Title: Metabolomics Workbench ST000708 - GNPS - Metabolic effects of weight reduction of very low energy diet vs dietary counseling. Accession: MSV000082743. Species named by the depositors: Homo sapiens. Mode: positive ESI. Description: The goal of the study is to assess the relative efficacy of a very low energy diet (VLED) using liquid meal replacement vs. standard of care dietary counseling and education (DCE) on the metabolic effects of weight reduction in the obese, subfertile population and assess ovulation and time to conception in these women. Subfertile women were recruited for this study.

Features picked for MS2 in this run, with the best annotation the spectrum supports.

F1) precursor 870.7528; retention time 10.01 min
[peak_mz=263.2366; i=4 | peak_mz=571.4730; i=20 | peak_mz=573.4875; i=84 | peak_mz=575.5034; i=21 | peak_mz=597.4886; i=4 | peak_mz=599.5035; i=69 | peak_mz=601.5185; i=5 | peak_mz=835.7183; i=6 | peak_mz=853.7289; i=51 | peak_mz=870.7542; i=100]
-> triacylglycerol; TG 52:5; C55H96O6; [M+NH4]+.
Peak formulas, by exact mass: 263.2366: C18H31O+ | 571.4730: C37H63O4+ | 573.4875: C37H65O4+ | 575.5034: C37H67O4+ | 597.4886: C39H65O4+ | 599.5035: C39H67O4+ | 601.5185: C39H69O4+ | 835.7183: C55H95O5+ (H2O + NH3 lost) | 853.7289: C55H97O6+ (NH3 lost) | 870.7542: C55H100NO6+ (precursor)

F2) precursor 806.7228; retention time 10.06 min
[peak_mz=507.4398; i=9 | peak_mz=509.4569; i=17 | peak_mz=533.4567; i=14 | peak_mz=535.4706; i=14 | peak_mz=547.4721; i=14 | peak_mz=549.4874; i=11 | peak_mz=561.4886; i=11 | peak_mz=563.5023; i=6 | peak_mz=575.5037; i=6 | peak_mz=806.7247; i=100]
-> triacylglycerol; TG 47:2; C50H92O6; [M+NH4]+. Sum composition; the individual chains are not resolved.
Peak formulas, by exact mass: 507.4398: C32H59O4+ | 509.4569: C32H61O4+ | 533.4567: C34H61O4+ | 535.4706: C34H63O4+ | 547.4721: C35H63O4+ | 549.4874: C35H65O4+ | 561.4886: C36H65O4+ | 563.5023: C36H67O4+ | 575.5037: C37H67O4+ | 806.7247: C50H96NO6+ (precursor)

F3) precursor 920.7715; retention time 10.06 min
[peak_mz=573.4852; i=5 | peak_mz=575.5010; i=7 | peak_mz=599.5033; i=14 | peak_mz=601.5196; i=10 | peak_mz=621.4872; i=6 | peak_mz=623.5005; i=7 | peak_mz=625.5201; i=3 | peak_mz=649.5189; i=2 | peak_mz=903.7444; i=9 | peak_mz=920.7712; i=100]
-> Lipid: TG 56:8 (C59H98O6, [M+NH4]+). Sum composition; the individual chains are not resolved.
Peak formulas, by exact mass: 573.4852: C37H65O4+ | 575.5010: C37H67O4+ | 599.5033: C39H67O4+ | 601.5196: C39H69O4+ | 621.4872: C41H65O4+ | 623.5005: C41H67O4+ | 625.5201: C41H69O4+ | 649.5189: C43H69O4+ | 903.7444: C59H99O6+ (NH3 lost) | 920.7712: C59H102NO6+ (precursor)

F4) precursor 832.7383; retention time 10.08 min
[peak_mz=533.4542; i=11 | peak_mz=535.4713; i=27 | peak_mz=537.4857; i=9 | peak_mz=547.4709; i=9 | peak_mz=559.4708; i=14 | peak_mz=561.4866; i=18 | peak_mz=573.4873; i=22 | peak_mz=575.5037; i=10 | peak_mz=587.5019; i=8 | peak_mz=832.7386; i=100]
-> Level 3: TG 49:3 | C52H94O6 | [M+NH4]+. Only the total of carbons and double bonds is known.
Peak formulas, by exact mass: 533.4542: C34H61O4+ | 535.4713: C34H63O4+ | 537.4857: C34H65O4+ | 547.4709: C35H63O4+ | 559.4708: C36H63O4+ | 561.4866: C36H65O4+ | 573.4873: C37H65O4+ | 575.5037: C37H67O4+ | 587.5019: C38H67O4+ | 832.7386: C52H98NO6+ (precursor)

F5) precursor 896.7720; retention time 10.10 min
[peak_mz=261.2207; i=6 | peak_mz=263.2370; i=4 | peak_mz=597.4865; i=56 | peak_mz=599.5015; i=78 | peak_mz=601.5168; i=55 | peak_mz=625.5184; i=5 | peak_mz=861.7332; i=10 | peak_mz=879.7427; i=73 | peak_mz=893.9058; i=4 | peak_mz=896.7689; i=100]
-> triacylglycerol; TG 54:6; C57H98O6; [M+NH4]+. Sum composition; the individual chains are not resolved.
Peak formulas, by exact mass: 261.2207: C18H29O+ | 263.2370: C18H31O+ | 597.4865: C39H65O4+ | 599.5015: C39H67O4+ | 601.5168: C39H69O4+ | 625.5184: C41H69O4+ | 861.7332: C57H97O5+ (H2O + NH3 lost) | 879.7427: C57H99O6+ (NH3 lost) | 896.7689: C57H102NO6+ (precursor)

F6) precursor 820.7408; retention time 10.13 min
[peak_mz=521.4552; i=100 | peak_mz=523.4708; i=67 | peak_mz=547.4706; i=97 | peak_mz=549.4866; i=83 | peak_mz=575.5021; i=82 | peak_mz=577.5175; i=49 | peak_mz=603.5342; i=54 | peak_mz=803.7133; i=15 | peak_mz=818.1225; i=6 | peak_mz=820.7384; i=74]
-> [M+NH4]+ of TG 48:2, C51H94O6 (rule-based lipid annotation).
Peak formulas, by exact mass: 521.4552: C33H61O4+ | 523.4708: C33H63O4+ | 547.4706: C35H63O4+ | 549.4866: C35H65O4+ | 575.5021: C37H67O4+ | 577.5175: C37H69O4+ | 603.5342: C39H71O4+ | 803.7133: C51H95O6+ (NH3 lost) | 820.7384: C51H98NO6+ (precursor)

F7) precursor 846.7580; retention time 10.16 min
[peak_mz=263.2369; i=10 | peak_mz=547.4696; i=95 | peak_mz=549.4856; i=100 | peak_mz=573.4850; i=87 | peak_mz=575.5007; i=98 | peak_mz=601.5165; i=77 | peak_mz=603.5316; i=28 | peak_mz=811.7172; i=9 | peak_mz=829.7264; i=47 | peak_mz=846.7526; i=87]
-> [M+NH4]+ of TG 50:3, C53H96O6 (rule-based lipid annotation).
Peak formulas, by exact mass: 263.2369: C18H31O+ | 547.4696: C35H63O4+ | 549.4856: C35H65O4+ | 573.4850: C37H65O4+ | 575.5007: C37H67O4+ | 601.5165: C39H69O4+ | 603.5316: C39H71O4+ | 811.7172: C53H95O5+ (H2O + NH3 lost) | 829.7264: C53H97O6+ (NH3 lost) | 846.7526: C53H100NO6+ (precursor)

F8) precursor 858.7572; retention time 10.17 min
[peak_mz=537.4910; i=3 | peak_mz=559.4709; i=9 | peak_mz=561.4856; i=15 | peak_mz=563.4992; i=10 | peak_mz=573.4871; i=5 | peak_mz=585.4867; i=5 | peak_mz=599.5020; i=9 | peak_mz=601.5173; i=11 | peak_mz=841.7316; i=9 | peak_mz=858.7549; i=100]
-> [M+NH4]+ of TG 51:4, C54H96O6 (rule-based lipid annotation). Only the total of carbons and double bonds is known.
Peak formulas, by exact mass: 537.4910: C37H63NO+• | 559.4709: C36H63O4+ | 561.4856: C36H65O4+ | 573.4871: C37H65O4+ | 585.4867: C38H65O4+ | 599.5020: C39H67O4+ | 601.5173: C39H69O4+ | 841.7316: C54H97O6+ (NH3 lost) | 858.7549: C54H100NO6+ (precursor)

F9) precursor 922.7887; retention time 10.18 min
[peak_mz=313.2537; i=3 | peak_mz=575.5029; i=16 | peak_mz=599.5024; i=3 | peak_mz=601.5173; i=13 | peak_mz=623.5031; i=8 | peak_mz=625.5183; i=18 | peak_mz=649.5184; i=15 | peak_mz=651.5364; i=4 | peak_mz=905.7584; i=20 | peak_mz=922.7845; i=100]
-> Level 3: TG 56:7 | C59H100O6 | [M+NH4]+. Only the total of carbons and double bonds is known.
Peak formulas, by exact mass: 313.2537: C22H33O+ | 575.5029: C37H67O4+ | 599.5024: C39H67O4+ | 601.5173: C39H69O4+ | 623.5031: C41H67O4+ | 625.5183: C41H69O4+ | 649.5184: C43H69O4+ | 651.5364: C43H71O4+ | 905.7584: C59H101O6+ (NH3 lost) | 922.7845: C59H104NO6+ (precursor)

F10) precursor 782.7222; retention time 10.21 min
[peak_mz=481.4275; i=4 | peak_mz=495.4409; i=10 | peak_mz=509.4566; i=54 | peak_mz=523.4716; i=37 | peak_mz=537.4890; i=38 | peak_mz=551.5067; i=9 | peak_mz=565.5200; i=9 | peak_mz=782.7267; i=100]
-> [M+NH4]+ of TG 45:0, C48H92O6 (rule-based lipid annotation).
Peak formulas, by exact mass: 495.4409: C31H59O4+ | 509.4566: C32H61O4+ | 523.4716: C33H63O4+ | 537.4890: C34H65O4+ | 565.5200: C36H69O4+ | 782.7267: C48H96NO6+ (precursor)

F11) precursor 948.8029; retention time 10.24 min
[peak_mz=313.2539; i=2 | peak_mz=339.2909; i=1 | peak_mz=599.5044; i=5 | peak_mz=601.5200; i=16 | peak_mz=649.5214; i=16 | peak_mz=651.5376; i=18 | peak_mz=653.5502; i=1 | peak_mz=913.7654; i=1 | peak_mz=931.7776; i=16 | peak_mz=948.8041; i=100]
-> [M+NH4]+ of TG 58:8, C61H102O6 (rule-based lipid annotation). Only the total of carbons and double bonds is known.
Peak formulas, by exact mass: 313.2539: C22H33O+ | 599.5044: C39H67O4+ | 601.5200: C39H69O4+ | 649.5214: C43H69O4+ | 653.5502: C43H73O4+ | 913.7654: C61H101O5+ (H2O + NH3 lost) | 931.7776: C61H103O6+ (NH3 lost) | 948.8041: C61H106NO6+ (precursor)

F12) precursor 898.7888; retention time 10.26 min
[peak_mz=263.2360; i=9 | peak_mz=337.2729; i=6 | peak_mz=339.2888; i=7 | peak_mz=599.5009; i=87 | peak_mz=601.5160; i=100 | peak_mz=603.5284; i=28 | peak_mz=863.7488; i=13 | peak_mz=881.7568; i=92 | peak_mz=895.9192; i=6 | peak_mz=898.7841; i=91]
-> triacylglycerol; TG 54:5; C57H100O6; [M+NH4]+. Sum composition; the individual chains are not resolved.
Peak formulas, by exact mass: 263.2360: C18H31O+ | 337.2729: C21H37O3+ | 339.2888: C21H39O3+ | 599.5009: C39H67O4+ | 601.5160: C39H69O4+ | 863.7488: C57H99O5+ (H2O + NH3 lost) | 881.7568: C57H101O6+ (NH3 lost) | 898.7841: C57H104NO6+ (precursor)

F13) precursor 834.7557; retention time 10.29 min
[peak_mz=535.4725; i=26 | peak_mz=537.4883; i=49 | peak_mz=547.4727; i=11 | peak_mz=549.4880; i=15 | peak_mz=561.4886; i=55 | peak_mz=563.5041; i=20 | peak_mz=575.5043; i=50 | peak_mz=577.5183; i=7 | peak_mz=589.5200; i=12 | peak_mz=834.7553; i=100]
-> Lipid: TG 49:2 (C52H96O6, [M+NH4]+). Sum composition; the individual chains are not resolved.
Peak formulas, by exact mass: 535.4725: C34H63O4+ | 537.4883: C34H65O4+ | 547.4727: C35H63O4+ | 549.4880: C35H65O4+ | 561.4886: C36H65O4+ | 563.5041: C36H67O4+ | 575.5043: C37H67O4+ | 577.5183: C37H69O4+ | 589.5200: C38H69O4+ | 834.7553: C52H100NO6+ (precursor)

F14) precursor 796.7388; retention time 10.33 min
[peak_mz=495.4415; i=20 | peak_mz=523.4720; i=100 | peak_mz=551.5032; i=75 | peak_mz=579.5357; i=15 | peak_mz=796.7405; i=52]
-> Lipid: TG 46:0 (C49H94O6, [M+NH4]+). Only the total of carbons and double bonds is known.
Peak formulas, by exact mass: 495.4415: C31H59O4+ | 523.4720: C33H63O4+ | 551.5032: C35H67O4+ | 579.5357: C37H71O4+ | 796.7405: C49H98NO6+ (precursor)

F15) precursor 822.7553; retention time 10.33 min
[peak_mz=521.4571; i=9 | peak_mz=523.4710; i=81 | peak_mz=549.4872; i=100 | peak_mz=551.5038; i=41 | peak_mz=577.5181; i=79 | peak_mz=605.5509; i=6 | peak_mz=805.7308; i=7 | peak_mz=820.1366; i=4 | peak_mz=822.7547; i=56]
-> Level 3: TG 48:1 | C51H96O6 | [M+NH4]+. Only the total of carbons and double bonds is known.
Peak formulas, by exact mass: 521.4571: C33H61O4+ | 523.4710: C33H63O4+ | 549.4872: C35H65O4+ | 551.5038: C35H67O4+ | 577.5181: C37H69O4+ | 605.5509: C39H73O4+ | 805.7308: C51H97O6+ (NH3 lost) | 822.7547: C51H100NO6+ (precursor)

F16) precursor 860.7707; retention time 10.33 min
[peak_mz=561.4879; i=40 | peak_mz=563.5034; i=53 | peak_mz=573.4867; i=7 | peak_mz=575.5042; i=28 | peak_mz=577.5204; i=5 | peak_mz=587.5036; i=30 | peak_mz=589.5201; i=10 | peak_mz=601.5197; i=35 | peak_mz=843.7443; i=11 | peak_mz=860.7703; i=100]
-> triacylglycerol; TG 51:3; C54H98O6; [M+NH4]+.
Peak formulas, by exact mass: 561.4879: C36H65O4+ | 563.5034: C36H67O4+ | 573.4867: C37H65O4+ | 575.5042: C37H67O4+ | 577.5204: C37H69O4+ | 587.5036: C38H67O4+ | 589.5201: C38H69O4+ | 601.5197: C39H69O4+ | 843.7443: C54H99O6+ (NH3 lost) | 860.7703: C54H102NO6+ (precursor)

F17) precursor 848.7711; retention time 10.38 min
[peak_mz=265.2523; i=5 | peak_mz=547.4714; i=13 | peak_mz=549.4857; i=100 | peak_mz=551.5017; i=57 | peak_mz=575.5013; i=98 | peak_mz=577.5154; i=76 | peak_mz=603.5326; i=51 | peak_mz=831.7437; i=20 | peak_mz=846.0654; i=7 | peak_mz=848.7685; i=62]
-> [M+NH4]+ of TG 50:2, C53H98O6 (rule-based lipid annotation). Sum composition; the individual chains are not resolved.
Peak formulas, by exact mass: 265.2523: C18H33O+ | 547.4714: C35H63O4+ | 549.4857: C35H65O4+ | 551.5017: C35H67O4+ | 575.5013: C37H67O4+ | 577.5154: C37H69O4+ | 603.5326: C39H71O4+ | 831.7437: C53H99O6+ (NH3 lost) | 848.7685: C53H102NO6+ (precursor)

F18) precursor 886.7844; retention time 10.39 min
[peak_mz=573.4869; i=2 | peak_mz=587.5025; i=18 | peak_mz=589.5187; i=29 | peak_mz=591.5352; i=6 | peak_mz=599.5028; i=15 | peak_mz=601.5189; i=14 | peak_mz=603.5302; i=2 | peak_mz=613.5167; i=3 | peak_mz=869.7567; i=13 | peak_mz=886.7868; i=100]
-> Lipid: TG 53:4 (C56H100O6, [M+NH4]+). Only the total of carbons and double bonds is known.
Peak formulas, by exact mass: 573.4869: C37H65O4+ | 587.5025: C38H67O4+ | 589.5187: C38H69O4+ | 591.5352: C38H71O4+ | 599.5028: C39H67O4+ | 601.5189: C39H69O4+ | 613.5167: C40H69O4+ | 869.7567: C56H101O6+ (NH3 lost) | 886.7868: C56H104NO6+ (precursor)

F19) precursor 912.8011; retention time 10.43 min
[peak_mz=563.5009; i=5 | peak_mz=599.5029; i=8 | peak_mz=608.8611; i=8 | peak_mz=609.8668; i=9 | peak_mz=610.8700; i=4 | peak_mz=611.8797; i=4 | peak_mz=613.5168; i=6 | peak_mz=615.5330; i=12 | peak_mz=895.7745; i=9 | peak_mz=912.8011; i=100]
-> triacylglycerol; TG 55:5; C58H102O6; [M+NH4]+.
Peak formulas, by exact mass: 563.5009: C36H67O4+ | 599.5029: C39H67O4+ | 613.5168: C40H69O4+ | 615.5330: C40H71O4+ | 895.7745: C58H103O6+ (NH3 lost) | 912.8011: C58H106NO6+ (precursor)

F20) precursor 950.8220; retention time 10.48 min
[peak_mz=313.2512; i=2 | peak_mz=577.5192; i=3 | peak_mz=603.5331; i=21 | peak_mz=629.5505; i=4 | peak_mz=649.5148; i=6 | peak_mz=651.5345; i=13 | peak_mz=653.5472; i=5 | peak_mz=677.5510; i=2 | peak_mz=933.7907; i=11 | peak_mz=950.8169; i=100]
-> Lipid: TG 58:7 (C61H104O6, [M+NH4]+).
Peak formulas, by exact mass: 313.2512: C22H33O+ | 577.5192: C37H69O4+ | 603.5331: C39H71O4+ | 629.5505: C41H73O4+ | 649.5148: C43H69O4+ | 651.5345: C43H71O4+ | 653.5472: C43H73O4+ | 677.5510: C45H73O4+ | 933.7907: C61H105O6+ (NH3 lost) | 950.8169: C61H108NO6+ (precursor)

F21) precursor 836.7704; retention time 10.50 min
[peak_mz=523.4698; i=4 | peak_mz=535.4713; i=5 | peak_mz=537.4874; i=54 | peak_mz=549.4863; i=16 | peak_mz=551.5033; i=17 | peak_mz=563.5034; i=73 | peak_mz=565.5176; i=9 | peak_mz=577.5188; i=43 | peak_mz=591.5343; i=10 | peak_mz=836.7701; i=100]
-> Lipid: TG 49:1 (C52H98O6, [M+NH4]+).
Peak formulas, by exact mass: 523.4698: C33H63O4+ | 535.4713: C34H63O4+ | 537.4874: C34H65O4+ | 549.4863: C35H65O4+ | 551.5033: C35H67O4+ | 563.5034: C36H67O4+ | 565.5176: C36H69O4+ | 577.5188: C37H69O4+ | 591.5343: C38H71O4+ | 836.7701: C52H102NO6+ (precursor)

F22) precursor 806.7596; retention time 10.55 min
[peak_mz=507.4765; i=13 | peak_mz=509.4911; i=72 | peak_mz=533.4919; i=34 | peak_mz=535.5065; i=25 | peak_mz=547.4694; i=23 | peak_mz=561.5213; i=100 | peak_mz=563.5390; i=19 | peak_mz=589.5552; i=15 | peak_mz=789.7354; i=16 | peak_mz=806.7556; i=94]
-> Ion C51H100NO5+, likely [M+NH4]+ of C51H96O5; structure open. Likely class: Glycerolipids.
Peak formulas, by exact mass: 507.4765: C33H63O3+ | 509.4911: C33H65O3+ | 533.4919: C35H65O3+ | 535.5065: C35H67O3+ | 561.5213: C37H69O3+ | 563.5390: C37H71O3+ | 589.5552: C39H73O3+ | 789.7354: C51H97O5+ (NH3 lost) | 806.7556: C51H100NO5+ (precursor)

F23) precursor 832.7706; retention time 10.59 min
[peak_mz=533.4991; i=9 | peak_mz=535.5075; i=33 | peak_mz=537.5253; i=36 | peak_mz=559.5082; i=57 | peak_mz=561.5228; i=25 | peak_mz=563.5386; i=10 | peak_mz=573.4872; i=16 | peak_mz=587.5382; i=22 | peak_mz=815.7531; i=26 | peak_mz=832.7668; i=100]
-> [M+NH4]+ of C53H98O5. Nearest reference: TG O-50:3; the fit is partial. Belongs to ether triacylglycerol.
Peak formulas, by exact mass: 535.5075: C35H67O3+ | 559.5082: C37H67O3+ | 561.5228: C37H69O3+ | 587.5382: C39H71O3+ | 832.7668: C53H102NO5+ (precursor)

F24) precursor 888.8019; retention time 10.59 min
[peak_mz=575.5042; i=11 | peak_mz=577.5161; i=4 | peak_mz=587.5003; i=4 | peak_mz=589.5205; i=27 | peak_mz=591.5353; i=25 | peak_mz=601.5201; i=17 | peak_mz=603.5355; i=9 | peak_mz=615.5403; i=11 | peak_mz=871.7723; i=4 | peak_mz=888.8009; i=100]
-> Ion formula C56H106NO6+; adduct and structure open. Likely class: Glycerolipids.
Peak formulas, by exact mass: 575.5042: C37H67O4+ | 577.5161: C37H69O4+ | 587.5003: C38H67O4+ | 589.5205: C38H69O4+ | 591.5353: C38H71O4+ | 601.5201: C39H69O4+ | 603.5355: C39H71O4+ | 871.7723: C56H103O6+ (NH3 lost) | 888.8009: C56H106NO6+ (precursor)

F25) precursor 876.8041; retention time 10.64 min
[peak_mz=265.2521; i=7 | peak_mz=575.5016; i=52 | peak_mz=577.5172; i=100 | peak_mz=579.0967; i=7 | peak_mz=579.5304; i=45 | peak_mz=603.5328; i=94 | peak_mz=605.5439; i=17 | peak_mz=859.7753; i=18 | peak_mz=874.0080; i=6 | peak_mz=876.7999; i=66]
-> Lipid: TG 52:2 (C55H102O6, [M+NH4]+). Sum composition; the individual chains are not resolved.
Peak formulas, by exact mass: 265.2521: C18H33O+ | 575.5016: C37H67O4+ | 577.5172: C37H69O4+ | 603.5328: C39H71O4+ | 859.7753: C55H103O6+ (NH3 lost) | 876.7999: C55H106NO6+ (precursor)

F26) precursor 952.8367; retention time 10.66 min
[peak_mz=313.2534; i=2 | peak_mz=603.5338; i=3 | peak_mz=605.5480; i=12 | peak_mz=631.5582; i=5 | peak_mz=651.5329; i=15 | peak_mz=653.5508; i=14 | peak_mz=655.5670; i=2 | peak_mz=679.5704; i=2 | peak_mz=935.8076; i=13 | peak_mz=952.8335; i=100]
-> Level 3: TG 58:6 | C61H106O6 | [M+NH4]+. Only the total of carbons and double bonds is known.
Peak formulas, by exact mass: 313.2534: C22H33O+ | 603.5338: C39H71O4+ | 605.5480: C39H73O4+ | 651.5329: C43H71O4+ | 653.5508: C43H73O4+ | 655.5670: C43H75O4+ | 679.5704: C41H77NO6+• | 935.8076: C61H107O6+ (NH3 lost) | 952.8335: C61H110NO6+ (precursor)

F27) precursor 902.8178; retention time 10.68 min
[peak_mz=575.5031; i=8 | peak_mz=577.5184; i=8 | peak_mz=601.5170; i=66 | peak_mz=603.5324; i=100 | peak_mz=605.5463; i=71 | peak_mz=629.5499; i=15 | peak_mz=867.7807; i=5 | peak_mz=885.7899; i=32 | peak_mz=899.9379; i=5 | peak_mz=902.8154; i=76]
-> Level 3: TG 54:3 | C57H104O6 | [M+NH4]+. Sum composition; the individual chains are not resolved.
Peak formulas, by exact mass: 575.5031: C37H67O4+ | 577.5184: C37H69O4+ | 601.5170: C39H69O4+ | 603.5324: C39H71O4+ | 605.5463: C39H73O4+ | 629.5499: C41H73O4+ | 867.7807: C57H103O5+ (H2O + NH3 lost) | 885.7899: C57H105O6+ (NH3 lost) | 902.8154: C57H108NO6+ (precursor)

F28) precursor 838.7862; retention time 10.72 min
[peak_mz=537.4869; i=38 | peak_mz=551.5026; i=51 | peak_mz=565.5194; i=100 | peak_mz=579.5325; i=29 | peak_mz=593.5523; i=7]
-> Level 3: TG 49:0 | C52H100O6 | [M+NH4]+.
Peak formulas, by exact mass: 537.4869: C34H65O4+ | 551.5026: C35H67O4+ | 565.5194: C36H69O4+ | 579.5325: C37H71O4+ | 593.5523: C38H73O4+

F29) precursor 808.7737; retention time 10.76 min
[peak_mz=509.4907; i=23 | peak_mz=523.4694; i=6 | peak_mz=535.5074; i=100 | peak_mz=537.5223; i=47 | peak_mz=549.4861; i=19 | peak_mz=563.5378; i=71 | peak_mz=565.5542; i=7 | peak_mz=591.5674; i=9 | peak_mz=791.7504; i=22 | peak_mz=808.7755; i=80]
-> Ion C51H102NO5+, likely [M+NH4]+ of C51H98O5; structure open.
Peak formulas, by exact mass: 509.4907: C33H65O3+ | 523.4694: C33H63O4+ | 535.5074: C35H67O3+ | 537.5223: C35H69O3+ | 563.5378: C37H71O3+ | 565.5542: C37H73O3+ | 591.5674: C39H75O3+ | 791.7504: C51H99O5+ (NH3 lost) | 808.7755: C51H102NO5+ (precursor)

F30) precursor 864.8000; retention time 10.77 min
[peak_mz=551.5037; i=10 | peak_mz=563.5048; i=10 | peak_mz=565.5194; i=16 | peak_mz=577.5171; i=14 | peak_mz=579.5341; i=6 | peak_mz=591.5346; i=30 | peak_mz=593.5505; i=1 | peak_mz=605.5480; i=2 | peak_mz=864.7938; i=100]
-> Lipid: TG 51:1 (C54H102O6, [M+NH4]+). Only the total of carbons and double bonds is known.
Peak formulas, by exact mass: 551.5037: C35H67O4+ | 563.5048: C36H67O4+ | 565.5194: C36H69O4+ | 577.5171: C37H69O4+ | 579.5341: C37H71O4+ | 591.5346: C38H71O4+ | 593.5505: C38H73O4+ | 605.5480: C39H73O4+ | 864.7938: C54H106NO6+ (precursor)
